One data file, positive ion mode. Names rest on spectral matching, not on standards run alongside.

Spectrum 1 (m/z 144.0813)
84.960 | 1 / 86.060 | 2 / 103.055 | 4 (C8H7+) / 104.050 | 2 (C7H6N+) / 115.053 | 3 (C9H7+) / 117.068 | 1 (C9H9+) / 122.022 | 2 / 127.053 | 3 (C10H7+) / 128.047 | 3 / 142.067 | 1 / 144.081 | 100 (precursor)
Call: The ion is C10H10N+. Eluted at 88 s.

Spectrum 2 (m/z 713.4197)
84.078 | 3 / 115.085 | 8 / 129.101 | 8 / 148.059 | 6 (C5H10NO4+) / 197.128 | 6 (C10H17N2O2+) / 198.123 | 14 (C9H16N3O2+) / 214.154 | 5 (C10H20N3O2+) / 226.118 | 37 (C10H16N3O3+) / 227.121 | 4 / 339.201 | 5 / 371.192 | 5 / 486.256 | 16 (C21H36N5O8+) / 487.258 | 3 / 713.420 | 100 (precursor)
Call: C32H57N8O10+; most likely C32H56N8O10 as [M+H]+. No structure assigned. Likely class: Carboxylic acids and derivatives. Eluted at 137 s.

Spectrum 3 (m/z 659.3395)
120.079 | 20 / 141.100 | 19 / 169.096 | 19 (C8H13N2O2+) / 199.107 | 17 (C9H15N2O3+) / 215.138 | 10 (C10H19N2O3+) / 217.133 | 11 (C13H17N2O+) / 227.101 | 16 (C10H15N2O4+) / 229.118 | 11 / 244.127 | 8 (C10H18N3O4+) / 245.122 | 11 / 341.182 | 10 / 344.181 | 56 (C15H26N3O6+) / 491.250 | 12 / 659.339 | 100 (precursor)
Call: C32H47N6O9+; most likely C32H46N6O9 as [M+H]+. No structure assigned. Likely class: Carboxylic acids and derivatives. Eluted at 157 s.
Possible structures for C32H46N6O9 [M+H]+ (probability): CC(N)C(=O)N1CCCC1C(=O)NC(Cc1ccccc1)C(=O)N1CCCC1C(=O)NC(CCC(=O)O)C(=O)NC(C(=O)O)C(C)C (in silico), p=23%; none of these, p=77%

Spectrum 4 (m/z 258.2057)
86.094 | 66 / 127.109 | 15 / 132.101 | 100 (C6H14NO2+) / 133.102 | 7
Call: [M+H]+ of Leu-C8:0 (C14H27NO3); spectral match. CCCCCCCC(=O)NC(CC(C)C)C(=O)O A positional isomer or stereoisomer could give the same spectrum. Eluted at 230 s.

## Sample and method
Organism: Micrococcus luteus
Instrument: maXis 4G
Sample: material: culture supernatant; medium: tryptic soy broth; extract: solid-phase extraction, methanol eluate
Project: AMG Bloom Attack
